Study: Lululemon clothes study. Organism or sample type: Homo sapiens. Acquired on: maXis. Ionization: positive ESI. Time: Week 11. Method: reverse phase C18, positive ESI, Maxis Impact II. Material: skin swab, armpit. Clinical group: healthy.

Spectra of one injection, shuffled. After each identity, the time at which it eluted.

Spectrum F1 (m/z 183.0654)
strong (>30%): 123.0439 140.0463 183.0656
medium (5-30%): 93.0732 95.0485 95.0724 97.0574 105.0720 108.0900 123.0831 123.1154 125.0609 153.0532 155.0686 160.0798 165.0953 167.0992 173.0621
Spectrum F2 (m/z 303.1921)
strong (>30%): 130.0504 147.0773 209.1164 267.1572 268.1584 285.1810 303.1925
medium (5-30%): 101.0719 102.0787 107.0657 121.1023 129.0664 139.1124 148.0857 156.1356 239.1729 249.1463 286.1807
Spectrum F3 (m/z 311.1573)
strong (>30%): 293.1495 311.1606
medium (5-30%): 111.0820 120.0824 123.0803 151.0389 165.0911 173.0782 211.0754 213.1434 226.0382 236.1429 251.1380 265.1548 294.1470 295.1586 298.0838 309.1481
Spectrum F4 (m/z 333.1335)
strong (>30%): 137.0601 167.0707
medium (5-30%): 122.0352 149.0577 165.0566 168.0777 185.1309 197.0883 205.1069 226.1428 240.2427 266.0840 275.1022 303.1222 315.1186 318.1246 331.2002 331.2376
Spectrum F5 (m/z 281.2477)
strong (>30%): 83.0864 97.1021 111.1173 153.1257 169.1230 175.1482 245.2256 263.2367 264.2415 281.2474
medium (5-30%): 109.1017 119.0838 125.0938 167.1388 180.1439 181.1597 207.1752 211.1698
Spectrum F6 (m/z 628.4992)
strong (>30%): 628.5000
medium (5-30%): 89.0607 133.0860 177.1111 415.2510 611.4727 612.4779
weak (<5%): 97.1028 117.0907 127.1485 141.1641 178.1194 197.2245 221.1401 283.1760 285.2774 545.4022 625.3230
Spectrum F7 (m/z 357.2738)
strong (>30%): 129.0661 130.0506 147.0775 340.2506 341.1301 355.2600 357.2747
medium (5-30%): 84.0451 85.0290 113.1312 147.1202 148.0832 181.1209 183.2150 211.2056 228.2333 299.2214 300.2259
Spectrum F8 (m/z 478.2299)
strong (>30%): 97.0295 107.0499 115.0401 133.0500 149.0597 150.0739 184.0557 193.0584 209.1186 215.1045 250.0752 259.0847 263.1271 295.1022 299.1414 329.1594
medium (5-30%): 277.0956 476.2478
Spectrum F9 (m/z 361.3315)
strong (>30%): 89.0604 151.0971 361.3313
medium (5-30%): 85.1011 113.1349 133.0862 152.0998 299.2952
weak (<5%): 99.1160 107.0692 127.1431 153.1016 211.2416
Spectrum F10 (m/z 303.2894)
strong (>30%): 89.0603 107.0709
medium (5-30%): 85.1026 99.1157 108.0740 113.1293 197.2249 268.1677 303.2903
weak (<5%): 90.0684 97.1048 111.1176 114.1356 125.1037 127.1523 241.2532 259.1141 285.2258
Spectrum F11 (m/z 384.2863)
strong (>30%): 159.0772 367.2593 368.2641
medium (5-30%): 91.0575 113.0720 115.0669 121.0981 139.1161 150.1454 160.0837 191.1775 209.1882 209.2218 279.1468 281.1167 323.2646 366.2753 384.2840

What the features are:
F1 (183.0654): Ion C9H11O4+, likely [M+H]+ of C9H10O4; structure open. Elutes at 2.6 min.
Ranked candidates for C9H10O4 [M+H]+: Syringaldehyde, COc1cc(C=O)cc(OC)c1O, p=34%; 4,5-dihydroxy-2-methoxy-3-methylbenzaldehyde, COc1c(C=O)cc(O)c(O)c1C, p=8%; 3,4-dihydroxy-2-methoxy-6-methylbenzaldehyde, COc1c(O)c(O)cc(C)c1C=O, p=4%; something else, p=54%
Annotated peaks: 183.0656: C9H11O4+ (precursor); 155.0686: C8H11O3+ (CO lost); 153.0532: C8H9O3+ (CH2O lost); 125.0609: C7H9O2+ (C2H2O2 lost); 123.0439: C7H7O2+ (C2H4O2 lost); 95.0485: C6H7O+ (C3H4O3 lost)
F2 (303.1921): Ion C14H27N2O5+, likely [M+H]+ of C14H26N2O5; structure open. Likely class: Carboxylic acids and derivatives. Elutes at 3.2 min.
Annotated peaks: 303.1925: C14H27N2O5+ (precursor); 285.1810: C14H25N2O4+ (H2O lost); 249.1463: C10H21N2O5+ (C4H6 lost); 239.1729: C13H23N2O2+ (CH2O2 + H2O lost); 209.1164: C12H17O3+ (C2H10N2O2 lost); 147.0773: C5H11N2O3+; 139.1124: C9H15O+; 130.0504: C5H8NO3+; 129.0664: C5H9N2O2+; 121.1023: C9H13+; 101.0719: C4H9N2O+
F3 (311.1573): Ion C13H24N2NaO5+, likely [M+Na]+ of C13H24N2O5; structure open. Likely class: Carboxylic acids and derivatives. Another ion of the same compound would help confirm this. Elutes at 2.8 min.
Annotated peaks: 311.1606: C13H24N2NaO5+ (precursor); 293.1495: C13H22N2NaO4+ (H2O lost); 265.1548: C12H22N2NaO3+ (CH2O2 lost); 173.0782: C6H14NaO4+; 165.0911: C10H13O2+; 151.0389: C8H7O3+; 123.0803: C8H11O+; 120.0824: C8H10N+; 111.0820: C7H11O+
F4 (333.1335): Ion formula C18H21O6+; adduct and structure open. Elutes at 2.3 min.
Annotated peaks: 303.1222: C17H19O5+ (CH2O lost); 185.1309: C14H17+; 167.0707: C9H11O3+; 165.0566: C9H9O3+; 137.0601: C8H9O2+
F5 (281.2477): Ion formula C18H33O2+; adduct and structure open. Elutes at 6.1 min.
Annotated peaks: 281.2474: C18H33O2+ (precursor); 263.2367: C18H31O+ (H2O lost); 245.2256: C18H29+ (2 H2O lost); 211.1698: C13H23O2+ (C5H10 lost); 207.1752: C14H23O+ (C4H10O lost); 181.1597: C12H21O+; 169.1230: C10H17O2+; 153.1257: C10H17O+; 119.0838: C9H11+; 111.1173: C8H15+; 109.1017: C8H13+; 97.1021: C7H13+; 83.0864: C6H11+
F6 (628.4992): Ion C32H70NO10+, likely [M+NH4]+ of C32H66O10; structure open. Likely class: Organooxygen compounds. Elutes at 7.2 min.
Ranked candidates for C32H66O10 [M+NH4]+: CCCCCCCCCCCCCCOCCOCCOCCOCCOCCOCCOCCOCCOCCO, p=47%; something else, p=53%
Annotated peaks: 628.5000: C32H70NO10+ (precursor); 611.4727: C32H67O10+ (NH3 lost); 415.2510: C18H39O10+; 285.2774: C18H37O2+; 283.1760: C12H27O7+; 221.1401: C10H21O5+; 197.2245: C14H29+; 177.1111: C8H17O4+; 141.1641: C10H21+; 133.0860: C6H13O3+; 127.1485: C9H19+; 117.0907: C6H13O2+; 97.1028: C7H13+; 89.0607: C4H9O2+
F7 (357.2738): Best ion formula, uncertain: C19H37N2O4+. Likely class: Carboxylic acids and derivatives. Elutes at 5.3 min.
Annotated peaks: 357.2747: C19H37N2O4+ (precursor); 340.2506: C19H34NO4+ (NH3 lost); 299.2214: C17H31O4+ (C2H6N2 lost); 228.2333: C14H30NO+; 211.2056: C14H27O+; 181.1209: C11H17O2+; 147.0775: C5H11N2O3+; 130.0506: C5H8NO3+; 129.0661: C5H9N2O2+; 113.1312: C8H17+; 85.0290: C4H5O2+; 84.0451: C4H6NO+
F8 (478.2299): Ion formula C21H36NO11+; adduct and structure open. Elutes at 2.6 min.
Annotated peaks: 329.1594: C16H25O7+; 295.1022: C11H19O9+; 215.1045: C14H15O2+; 209.1186: C12H17O3+; 149.0597: C9H9O2+; 133.0500: C5H9O4+; 115.0401: C5H7O3+; 107.0499: C7H7O+; 97.0295: C5H5O2+
F9 (361.3315): Ion formula C21H45O4+; adduct and structure open. Likely class: Organooxygen compounds. Elutes at 7.7 min.
Annotated peaks: 361.3313: C21H45O4+ (precursor); 299.2952: C19H39O2+ (C2H6O2 lost); 151.0971: C6H15O4+; 99.1160: C7H15+; 85.1011: C6H13+
F10 (303.2894): Ion C18H39O3+, likely [M+H]+ of C18H38O3; structure open. Elutes at 7.4 min.
Ranked candidates for C18H38O3 [M+H]+: 2-(2-tetradecoxyethoxy)ethanol, CCCCCCCCCCCCCCOCCOCCO, p=52%; something else, p=48%
Annotated peaks: 303.2903: C18H39O3+ (precursor); 241.2532: C16H33O+ (C2H6O2 lost); 197.2249: C14H29+; 107.0709: C4H11O3+; 99.1157: C7H15+; 85.1026: C6H13+
F11 (384.2863): Tentative: FA 14:1 amide of citrulline (C20H37N3O4, [M+H]+). Class: N-acyl amide. Elutes at 5.2 min.
Annotated peaks: 384.2840: C20H38N3O4+ (precursor); 367.2593: C20H35N2O4+ (NH3 lost); 159.0772: C6H11N2O3+; 121.0981: C4H13N2O2+; 113.0720: C5H9N2O+
